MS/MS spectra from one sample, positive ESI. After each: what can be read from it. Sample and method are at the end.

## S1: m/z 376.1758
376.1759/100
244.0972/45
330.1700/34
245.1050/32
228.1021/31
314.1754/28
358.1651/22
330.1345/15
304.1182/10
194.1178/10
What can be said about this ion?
C20H26NO6+; most likely C20H25NO6 as [M+H]+. No structure assigned. Confidence 0.83. RT = 4.0 min.
Chance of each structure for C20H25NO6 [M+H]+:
CNc1cc(O)c2c(c1)C=CCC(O)C(O)C(=O)C=CC(C)C(C)OC2=O: 13%
other: 87%
Assigned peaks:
194.1178: C11H16NO2+
228.1021: C14H14NO2+
244.0972: C14H14NO3+
245.1050: C14H15NO3+•
304.1182: C16H18NO5+ (loss of C4H8O)
314.1754: C19H24NO3+ (loss of CH2O3)
330.1345: C18H20NO5+ (loss of C2H6O)
330.1700: C19H24NO4+ (loss of CH2O2)
358.1651: C20H24NO5+ (loss of H2O)
376.1759: C20H26NO6+ precursor

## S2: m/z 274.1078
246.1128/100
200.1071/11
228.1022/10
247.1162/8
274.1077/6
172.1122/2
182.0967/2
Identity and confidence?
Ion formula C15H16NO4+; adduct and structure open. Confidence 0.99. RT = 4.1 min.
Assigned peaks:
200.1071: C13H14NO+ (loss of C2H2O3)
228.1022: C14H14NO2+ (loss of CH2O2)
246.1128: C14H16NO3+ (loss of CO)
274.1077: C15H16NO4+ precursor

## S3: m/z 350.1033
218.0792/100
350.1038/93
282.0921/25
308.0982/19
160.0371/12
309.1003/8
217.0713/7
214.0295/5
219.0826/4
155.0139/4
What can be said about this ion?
No annotation. RT = 4.2 min

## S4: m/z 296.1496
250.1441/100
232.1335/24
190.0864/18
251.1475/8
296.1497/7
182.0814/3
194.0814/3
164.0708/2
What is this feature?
C15H22NO5+; most likely C15H21NO5 as [M+H]+. No structure assigned. Confidence 0.98. RT = 4.3 min.
Assigned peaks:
190.0864: C11H12NO2+
232.1335: C14H18NO2+ (loss of CH2O2 + H2O)
250.1441: C14H20NO3+ (loss of CH2O2)
296.1497: C15H22NO5+ precursor

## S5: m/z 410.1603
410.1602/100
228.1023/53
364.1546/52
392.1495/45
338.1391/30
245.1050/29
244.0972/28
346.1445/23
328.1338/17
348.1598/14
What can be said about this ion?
C23H24NO6+; most likely C23H23NO6 as [M+H]+. No structure assigned. Confidence 0.83. RT = 4.3 min.
Assigned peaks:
228.1023: C14H14NO2+
244.0972: C14H14NO3+
245.1050: C14H15NO3+•
328.1338: C22H18NO2+ (loss of CH6O4)
338.1391: C20H20NO4+ (loss of C3H4O2)
346.1445: C22H20NO3+ (loss of CH2O2 + H2O)
348.1598: C22H22NO3+ (loss of CH2O3)
364.1546: C22H22NO4+ (loss of CH2O2)
392.1495: C23H22NO5+ (loss of H2O)
410.1602: C23H24NO6+ precursor

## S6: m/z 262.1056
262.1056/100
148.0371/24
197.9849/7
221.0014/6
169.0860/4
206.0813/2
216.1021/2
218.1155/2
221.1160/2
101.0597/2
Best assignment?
C12H17NNaO4+; most likely C12H17NO4 as [M+Na]+. No structure assigned. Likely class: Carboxylic acids and derivatives. Confidence 0.95. RT = 4.3 min.
Assigned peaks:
101.0597: C5H9O2+
148.0371: C6H7NNaO2+
169.0860: C9H13O3+ (loss of C3H4NNaO)
206.0813: C11H12NO3+ (loss of CH5NaO)
218.1155: C11H17NNaO2+ (loss of CO2)
262.1056: C12H17NNaO4+ precursor

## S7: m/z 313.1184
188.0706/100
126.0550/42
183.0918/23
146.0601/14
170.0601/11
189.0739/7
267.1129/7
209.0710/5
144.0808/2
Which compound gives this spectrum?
C17H17N2O4+; most likely C17H16N2O4 as [M+H]+. No structure assigned. Confidence 0.99. RT = 4.4 min.
Chance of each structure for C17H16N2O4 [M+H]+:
Calipyridone C, Cc1cc(O)cc(=O)n1C(Cc1c[nH]c2ccccc12)C(=O)O: 50%
other: 50%
Assigned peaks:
146.0601: C9H8NO+
170.0601: C11H8NO+
183.0918: C12H11N2+
188.0706: C11H10NO2+
209.0710: C13H9N2O+
267.1129: C16H15N2O2+ (loss of CH2O2)

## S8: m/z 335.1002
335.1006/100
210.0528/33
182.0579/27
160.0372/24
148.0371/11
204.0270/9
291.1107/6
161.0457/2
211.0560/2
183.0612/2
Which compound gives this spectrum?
C17H16N2NaO4+; most likely C17H16N2O4 as [M+Na]+. No structure assigned. Confidence 0.99. RT = 4.4 min.
Assigned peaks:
148.0371: C6H7NNaO2+
160.0372: C7H7NNaO2+
182.0579: C10H9NNaO+
204.0270: C8H7NNaO4+
210.0528: C11H9NNaO2+
291.1107: C16H16N2NaO2+ (loss of CO2)
335.1006: C17H16N2NaO4+ precursor

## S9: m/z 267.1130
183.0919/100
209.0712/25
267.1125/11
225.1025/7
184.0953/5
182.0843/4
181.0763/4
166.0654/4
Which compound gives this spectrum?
Ion formula C16H15N2O2+; adduct and structure open. Confidence 0.99. RT = 4.4 min.
Assigned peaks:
183.0919: C12H11N2+ (loss of C4H4O2)
209.0712: C13H9N2O+ (loss of C3H6O)
225.1025: C14H13N2O+ (loss of C2H2O)
267.1125: C16H15N2O2+ precursor

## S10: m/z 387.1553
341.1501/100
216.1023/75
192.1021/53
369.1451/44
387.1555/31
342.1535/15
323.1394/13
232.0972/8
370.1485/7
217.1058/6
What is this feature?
Tentative composition C20H23N2O6+. Confidence 0.73. RT = 4.5 min.
Assigned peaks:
192.1021: C11H14NO2+
216.1023: C13H14NO2+
232.0972: C13H14NO3+
323.1394: C19H19N2O3+ (loss of CH2O2 + H2O)
341.1501: C19H21N2O4+ (loss of CH2O2)
369.1451: C20H21N2O5+ (loss of H2O)
387.1555: C20H23N2O6+ precursor

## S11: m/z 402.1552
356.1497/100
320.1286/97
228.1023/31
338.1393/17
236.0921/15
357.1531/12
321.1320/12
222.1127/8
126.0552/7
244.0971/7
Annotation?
C21H24NO7+; most likely C21H23NO7 as [M+H]+. No structure assigned. Confidence 0.97. RT = 4.5 min.
Assigned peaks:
222.1127: C12H16NO3+
228.1023: C14H14NO2+
236.0921: C12H14NO4+
244.0971: C14H14NO3+
320.1286: C20H18NO3+ (loss of CH6O4)
338.1393: C20H20NO4+ (loss of CH2O2 + H2O)
356.1497: C20H22NO5+ (loss of CH2O2)

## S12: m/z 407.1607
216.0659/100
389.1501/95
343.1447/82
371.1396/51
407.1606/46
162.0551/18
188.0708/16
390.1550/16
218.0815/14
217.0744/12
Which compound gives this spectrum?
C23H23N2O5+; most likely C23H22N2O5 as [M+H]+. No structure assigned. Confidence 0.83. RT = 4.5 min.
Assigned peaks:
162.0551: C9H8NO2+
188.0708: C11H10NO2+
216.0659: C12H10NO3+
217.0744: C12H11NO3+•
218.0815: C12H12NO3+
343.1447: C22H19N2O2+ (loss of CH2O2 + H2O)
371.1396: C23H19N2O3+ (loss of 2 H2O)
389.1501: C23H21N2O4+ (loss of H2O)
407.1606: C23H23N2O5+ precursor

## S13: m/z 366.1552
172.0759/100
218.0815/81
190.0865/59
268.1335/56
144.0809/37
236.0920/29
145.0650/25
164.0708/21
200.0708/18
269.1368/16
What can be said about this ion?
Tentative composition C18H24NO7+. Confidence 0.88. RT = 4.5 min.
Assigned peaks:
144.0809: C10H10N+
145.0650: C10H9O+
164.0708: C9H10NO2+
172.0759: C11H10NO+
190.0865: C11H12NO2+
200.0708: C12H10NO2+
218.0815: C12H12NO3+
236.0920: C12H14NO4+
268.1335: C17H18NO2+ (loss of CH6O5)

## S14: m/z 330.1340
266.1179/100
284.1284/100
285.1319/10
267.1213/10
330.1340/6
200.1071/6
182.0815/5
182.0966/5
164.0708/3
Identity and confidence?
C18H20NO5+; most likely C18H19NO5 as [M+H]+. No structure assigned. Confidence 0.93. RT = 4.5 min.
Chance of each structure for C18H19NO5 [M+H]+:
O=C(O)C(Cc1ccccc1)NC(Cc1ccc(O)cc1)C(=O)O: 12%
O=C(O)C(Cc1ccccc1)N1C(=O)C2C3CC4C(OC1C42)C3O: 6%
other: 82%
Assigned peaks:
182.0815: C9H12NO3+
182.0966: C13H12N+
200.1071: C13H14NO+
266.1179: C17H16NO2+ (loss of CH2O2 + H2O)
284.1284: C17H18NO3+ (loss of CH2O2)
330.1340: C18H20NO5+ precursor

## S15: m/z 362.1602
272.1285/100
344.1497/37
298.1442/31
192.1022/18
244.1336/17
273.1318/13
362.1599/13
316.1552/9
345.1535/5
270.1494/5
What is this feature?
Ion formula C19H24NO6+; adduct and structure open. Confidence 0.99. RT = 4.5 min.
Assigned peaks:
192.1022: C11H14NO2+
244.1336: C15H18NO2+
270.1494: C17H20NO2+ (loss of C2H4O4)
272.1285: C16H18NO3+ (loss of C3H6O3)
298.1442: C18H20NO3+ (loss of CH2O2 + H2O)
316.1552: C18H22NO4+ (loss of CH2O2)
344.1497: C19H22NO5+ (loss of H2O)
362.1599: C19H24NO6+ precursor

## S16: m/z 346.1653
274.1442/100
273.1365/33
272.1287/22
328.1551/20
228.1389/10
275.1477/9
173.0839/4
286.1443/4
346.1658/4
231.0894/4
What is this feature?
C19H24NO5+; most likely C19H23NO5 as [M+H]+. No structure assigned. Confidence 0.86. RT = 4.6 min.
Assigned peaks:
228.1389: C15H18NO+
272.1287: C16H18NO3+ (loss of C3H6O2)
273.1365: C16H19NO3+•
274.1442: C16H20NO3+ (loss of C3H4O2)
286.1443: C17H20NO3+ (loss of C2H4O2)
328.1551: C19H22NO4+ (loss of H2O)
346.1658: C19H24NO5+ precursor

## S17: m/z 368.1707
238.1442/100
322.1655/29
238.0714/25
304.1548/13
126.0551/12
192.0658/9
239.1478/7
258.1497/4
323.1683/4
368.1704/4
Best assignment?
Tentative composition C18H26NO7+. Confidence 0.87. RT = 4.6 min.
Assigned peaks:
192.0658: C10H10NO3+
238.0714: C11H12NO5+
238.1442: C13H20NO3+
304.1548: C17H22NO4+ (loss of CH2O2 + H2O)
322.1655: C17H24NO5+ (loss of CH2O2)
368.1704: C18H26NO7+ precursor

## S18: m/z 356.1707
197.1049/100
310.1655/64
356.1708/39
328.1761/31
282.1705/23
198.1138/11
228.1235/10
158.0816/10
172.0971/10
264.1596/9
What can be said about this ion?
Tentative composition C17H26NO7+. Confidence 0.81. RT = 4.6 min.
Assigned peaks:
158.0816: C7H12NO3+
172.0971: C8H14NO3+
197.1049: C10H15NO3+•
228.1235: C11H18NO4+
264.1596: C15H22NO3+ (loss of C2H4O4)
282.1705: C15H24NO4+ (loss of C2H2O3)
310.1655: C16H24NO5+ (loss of CH2O2)
328.1761: C16H26NO6+ (loss of CO)
356.1708: C17H26NO7+ precursor

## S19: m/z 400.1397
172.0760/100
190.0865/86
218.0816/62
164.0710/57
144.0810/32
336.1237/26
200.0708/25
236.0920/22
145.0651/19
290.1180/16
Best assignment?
C21H22NO7+; most likely C21H21NO7 as [M+H]+. No structure assigned. Confidence 0.82. RT = 4.7 min.
Chance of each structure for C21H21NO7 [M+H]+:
COc1cccc(OC)c1OC(=O)C1CC(=O)N(c2ccc3c(c2)OCCO3)C1: 20%
other: 80%
Assigned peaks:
144.0810: C10H10N+
145.0651: C10H9O+
164.0710: C9H10NO2+
172.0760: C11H10NO+
190.0865: C11H12NO2+
200.0708: C12H10NO2+
218.0816: C12H12NO3+
236.0920: C12H14NO4+
290.1180: C19H16NO2+
336.1237: C20H18NO4+ (loss of CH2O2 + H2O)

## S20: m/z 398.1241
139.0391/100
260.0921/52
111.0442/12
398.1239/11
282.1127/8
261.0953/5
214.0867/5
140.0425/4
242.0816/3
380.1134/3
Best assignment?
C21H20NO7+; most likely C21H19NO7 as [M+H]+. No structure assigned. Confidence 0.93. RT = 4.7 min.
Assigned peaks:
111.0442: C6H7O2+
139.0391: C7H7O3+
214.0867: C13H12NO2+
260.0921: C14H14NO4+
282.1127: C17H16NO3+
398.1239: C21H20NO7+ precursor

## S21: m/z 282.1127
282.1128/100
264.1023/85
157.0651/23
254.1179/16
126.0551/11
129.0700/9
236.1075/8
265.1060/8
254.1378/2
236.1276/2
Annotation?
C17H16NO3+; most likely C17H15NO3 as [M+H]+. No structure assigned. Confidence 0.95. RT = 4.7 min.
Assigned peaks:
129.0700: C10H9+
157.0651: C11H9O+
236.1075: C16H14NO+ (loss of CH2O2)
254.1179: C16H16NO2+ (loss of CO)
264.1023: C17H14NO2+ (loss of H2O)
282.1128: C17H16NO3+ precursor

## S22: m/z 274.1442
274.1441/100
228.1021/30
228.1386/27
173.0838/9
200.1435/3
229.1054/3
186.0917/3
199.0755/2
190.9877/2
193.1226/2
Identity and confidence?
Ion formula C16H20NO3+; adduct and structure open. Confidence 0.99. RT = 4.8 min.
Assigned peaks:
173.0838: C11H11NO+•
186.0917: C12H12NO+ (loss of C4H8O2)
193.1226: C12H17O2+ (loss of C4H3NO)
199.0755: C13H11O2+ (loss of C3H9NO)
200.1435: C14H18N+ (loss of C2H2O3)
228.1021: C14H14NO2+ (loss of C2H6O)
228.1386: C15H18NO+ (loss of CH2O2)
274.1441: C16H20NO3+ precursor

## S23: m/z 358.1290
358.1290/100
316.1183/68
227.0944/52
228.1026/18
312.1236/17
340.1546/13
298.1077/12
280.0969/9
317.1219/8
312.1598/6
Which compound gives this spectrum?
Tentative composition C19H20NO6+. Confidence 0.88. RT = 4.8 min.
Assigned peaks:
227.0944: C14H13NO2+•
228.1026: C14H14NO2+
280.0969: C17H14NO3+ (loss of C2H6O3)
298.1077: C17H16NO4+ (loss of C2H4O2)
312.1236: C18H18NO4+ (loss of CH2O2)
316.1183: C17H18NO5+ (loss of C2H2O)
358.1290: C19H20NO6+ precursor

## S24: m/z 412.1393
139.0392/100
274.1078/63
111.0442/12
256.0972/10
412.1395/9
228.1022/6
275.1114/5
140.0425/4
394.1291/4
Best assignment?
C22H22NO7+; most likely C22H21NO7 as [M+H]+. No structure assigned. Confidence 0.74. RT = 4.8 min.
Assigned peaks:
111.0442: C6H7O2+
139.0392: C7H7O3+
228.1022: C14H14NO2+
256.0972: C15H14NO3+
274.1078: C15H16NO4+
412.1395: C22H22NO7+ precursor

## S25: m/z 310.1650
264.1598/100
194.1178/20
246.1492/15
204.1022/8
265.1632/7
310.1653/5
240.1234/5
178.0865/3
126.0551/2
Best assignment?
Ion formula C16H24NO5+; adduct and structure open. Likely class: Carboxylic acids and derivatives. Confidence 0.99. RT = 4.8 min.
Assigned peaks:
194.1178: C11H16NO2+
204.1022: C12H14NO2+
240.1234: C12H18NO4+ (loss of C4H6O)
246.1492: C15H20NO2+ (loss of CH2O2 + H2O)
264.1598: C15H22NO3+ (loss of CH2O2)
310.1653: C16H24NO5+ precursor

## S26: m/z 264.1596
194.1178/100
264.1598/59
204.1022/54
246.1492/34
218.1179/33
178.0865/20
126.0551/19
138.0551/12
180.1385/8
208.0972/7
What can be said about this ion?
Ion formula C15H22NO3+; adduct and structure open. Confidence 0.99. Co-elutes with S25, which gives this ion as a fragment: possibly formed in the source. RT = 4.8 min.
Assigned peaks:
138.0551: C7H8NO2+
178.0865: C10H12NO2+ (loss of C5H10O)
180.1385: C11H18NO+ (loss of C4H4O2)
194.1178: C11H16NO2+ (loss of C4H6O)
204.1022: C12H14NO2+ (loss of C3H8O)
208.0972: C11H14NO3+ (loss of C4H8)
218.1179: C13H16NO2+ (loss of C2H6O)
246.1492: C15H20NO2+ (loss of H2O)
264.1598: C15H22NO3+ precursor

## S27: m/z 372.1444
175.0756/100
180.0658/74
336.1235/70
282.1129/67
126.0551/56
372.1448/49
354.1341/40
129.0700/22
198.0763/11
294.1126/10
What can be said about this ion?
C20H22NO6+; most likely C20H21NO6 as [M+H]+. No structure assigned. Confidence 0.83. RT = 4.9 min.
Assigned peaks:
129.0700: C10H9+
175.0756: C11H11O2+
180.0658: C9H10NO3+
198.0763: C9H12NO4+
282.1129: C17H16NO3+ (loss of C3H6O3)
294.1126: C18H16NO3+ (loss of C2H6O3)
336.1235: C20H18NO4+ (loss of 2 H2O)
354.1341: C20H20NO5+ (loss of H2O)
372.1448: C20H22NO6+ precursor

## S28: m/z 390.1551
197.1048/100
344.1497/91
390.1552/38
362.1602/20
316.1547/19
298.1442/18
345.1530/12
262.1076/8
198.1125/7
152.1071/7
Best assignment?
C20H24NO7+; most likely C20H23NO7 as [M+H]+. No structure assigned. Confidence 0.86. RT = 4.9 min.
Assigned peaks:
152.1071: C9H14NO+
197.1048: C10H15NO3+•
198.1125: C10H16NO3+
262.1076: C14H16NO4+
298.1442: C18H20NO3+ (loss of C2H4O4)
316.1547: C18H22NO4+ (loss of C2H2O3)
344.1497: C19H22NO5+ (loss of CH2O2)
362.1602: C19H24NO6+ (loss of CO)
390.1552: C20H24NO7+ precursor

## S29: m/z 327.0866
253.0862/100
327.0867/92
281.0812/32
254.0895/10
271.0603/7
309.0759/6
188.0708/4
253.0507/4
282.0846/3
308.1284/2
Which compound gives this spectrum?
Ion formula C18H15O6+; adduct and structure open. Confidence 0.96. RT = 4.9 min.
Assigned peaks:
253.0862: C16H13O3+ (loss of C2H2O3)
271.0603: C15H11O5+ (loss of C3H4O)
281.0812: C17H13O4+ (loss of CH2O2)
309.0759: C18H13O5+ (loss of H2O)
327.0867: C18H15O6+ precursor

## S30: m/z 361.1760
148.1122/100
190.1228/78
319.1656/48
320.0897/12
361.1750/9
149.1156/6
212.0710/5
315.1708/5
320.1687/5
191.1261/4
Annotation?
C19H25N2O5+; most likely C19H24N2O5 as [M+H]+. No structure assigned. Confidence 0.93. RT = 5.0 min.
Assigned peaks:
148.1122: C10H14N+
190.1228: C12H16NO+
212.0710: C13H10NO2+
315.1708: C18H23N2O3+ (loss of CH2O2)
319.1656: C17H23N2O4+ (loss of C2H2O)
361.1750: C19H25N2O5+ precursor

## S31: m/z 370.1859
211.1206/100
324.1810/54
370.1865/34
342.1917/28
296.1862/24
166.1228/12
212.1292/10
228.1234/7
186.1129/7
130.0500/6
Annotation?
Tentative composition C18H28NO7+. Confidence 0.87. RT = 5.0 min.
Assigned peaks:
130.0500: C5H8NO3+
166.1228: C10H16NO+
186.1129: C9H16NO3+
211.1206: C11H17NO3+•
212.1292: C11H18NO3+
228.1234: C11H18NO4+
296.1862: C16H26NO4+ (loss of C2H2O3)
324.1810: C17H26NO5+ (loss of CH2O2)
342.1917: C17H28NO6+ (loss of CO)
370.1865: C18H28NO7+ precursor

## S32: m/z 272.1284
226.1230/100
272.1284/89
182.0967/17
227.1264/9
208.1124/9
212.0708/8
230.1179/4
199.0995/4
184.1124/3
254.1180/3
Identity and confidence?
C16H18NO3+; most likely C16H17NO3 as [M+H]+. No structure assigned. Confidence 0.96. RT = 5.0 min.
Assigned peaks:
182.0967: C13H12N+ (loss of C3H6O3)
208.1124: C15H14N+ (loss of CH2O2 + H2O)
212.0708: C13H10NO2+ (loss of C3H8O)
226.1230: C15H16NO+ (loss of CH2O2)
230.1179: C14H16NO2+ (loss of C2H2O)
272.1284: C16H18NO3+ precursor

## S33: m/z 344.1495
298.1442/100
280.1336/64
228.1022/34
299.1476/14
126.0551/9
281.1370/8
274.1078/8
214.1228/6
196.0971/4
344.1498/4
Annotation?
C19H22NO5+; most likely C19H21NO5 as [M+H]+. No structure assigned. Confidence 0.99. RT = 5.1 min.
Chance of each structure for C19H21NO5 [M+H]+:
CCCC(=O)c1c(O)cc(C)n(C(Cc2ccccc2)C(=O)O)c1=O (in silico): 9%
C=CC1C(O)OC=C2C(=O)N(C(Cc3ccccc3)C(=O)O)CCC21 (in silico): 4%
other: 87%
Assigned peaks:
196.0971: C10H14NO3+
214.1228: C14H16NO+
228.1022: C14H14NO2+
274.1078: C15H16NO4+ (loss of C4H6O)
280.1336: C18H18NO2+ (loss of CH2O2 + H2O)
298.1442: C18H20NO3+ (loss of CH2O2)
344.1498: C19H22NO5+ precursor

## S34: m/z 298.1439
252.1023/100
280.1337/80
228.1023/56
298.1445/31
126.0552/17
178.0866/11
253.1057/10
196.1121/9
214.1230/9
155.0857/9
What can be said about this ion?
Ion formula C18H20NO3+; adduct and structure open. Confidence 0.99. Co-elutes with S33, which gives this ion as a fragment: possibly formed in the source. RT = 5.1 min.
Assigned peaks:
155.0857: C12H11+
178.0866: C10H12NO2+
196.1121: C14H14N+
214.1230: C14H16NO+ (loss of C4H4O2)
228.1023: C14H14NO2+ (loss of C4H6O)
252.1023: C16H14NO2+ (loss of C2H6O)
280.1337: C18H18NO2+ (loss of H2O)
298.1445: C18H20NO3+ precursor

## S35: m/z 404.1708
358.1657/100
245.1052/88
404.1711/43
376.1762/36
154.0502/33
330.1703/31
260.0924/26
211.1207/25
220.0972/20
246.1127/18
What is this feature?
Tentative composition C21H26NO7+. Confidence 0.88. RT = 5.2 min.
Assigned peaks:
154.0502: C7H8NO3+
211.1207: C11H17NO3+•
220.0972: C12H14NO3+
245.1052: C14H15NO3+•
246.1127: C14H16NO3+
260.0924: C14H14NO4+
330.1703: C19H24NO4+ (loss of C2H2O3)
358.1657: C20H24NO5+ (loss of CH2O2)
376.1762: C20H26NO6+ (loss of CO)
404.1711: C21H26NO7+ precursor

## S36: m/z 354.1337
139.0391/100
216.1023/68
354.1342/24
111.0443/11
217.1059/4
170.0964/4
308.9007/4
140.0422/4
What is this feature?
Tentative composition C20H20NO5+. Confidence 0.60. RT = 5.2 min.
Assigned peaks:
111.0443: C6H7O2+
139.0391: C7H7O3+
216.1023: C13H14NO2+
354.1342: C20H20NO5+ precursor

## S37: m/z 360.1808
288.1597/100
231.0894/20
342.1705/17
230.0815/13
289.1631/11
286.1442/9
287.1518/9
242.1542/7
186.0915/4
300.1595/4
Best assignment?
C20H26NO5+; most likely C20H25NO5 as [M+H]+. No structure assigned. Confidence 0.86. RT = 5.3 min.
Assigned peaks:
186.0915: C12H12NO+
230.0815: C13H12NO3+
231.0894: C13H13NO3+•
242.1542: C16H20NO+
286.1442: C17H20NO3+ (loss of C3H6O2)
288.1597: C17H22NO3+ (loss of C3H4O2)
300.1595: C18H22NO3+ (loss of C2H4O2)
342.1705: C20H24NO4+ (loss of H2O)

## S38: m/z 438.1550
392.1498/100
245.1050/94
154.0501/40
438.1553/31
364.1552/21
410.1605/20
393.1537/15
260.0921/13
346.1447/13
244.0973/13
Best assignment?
C24H24NO7+; most likely C24H23NO7 as [M+H]+. No structure assigned. Confidence 0.78. RT = 5.4 min.
Assigned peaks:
154.0501: C7H8NO3+
244.0973: C14H14NO3+
245.1050: C14H15NO3+•
260.0921: C14H14NO4+
346.1447: C22H20NO3+ (loss of C2H4O4)
364.1552: C22H22NO4+ (loss of C2H2O3)
392.1498: C23H22NO5+ (loss of CH2O2)
410.1605: C23H24NO6+ (loss of CO)
438.1553: C24H24NO7+ precursor

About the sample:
Organism or sample type: Herbiconiux sp. YR403
Acquired on: Q Exactive
Preparation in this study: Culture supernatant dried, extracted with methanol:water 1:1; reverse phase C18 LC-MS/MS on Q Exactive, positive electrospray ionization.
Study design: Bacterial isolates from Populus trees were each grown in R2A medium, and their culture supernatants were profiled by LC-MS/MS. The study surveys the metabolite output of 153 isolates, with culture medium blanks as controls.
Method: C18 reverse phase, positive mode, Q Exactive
Strain: Herbiconiux sp. YR403
Material: culture supernatant
Extract: methanol-water (1:1)
Medium: R2A
Study: Populus trees 153 microbial isolates
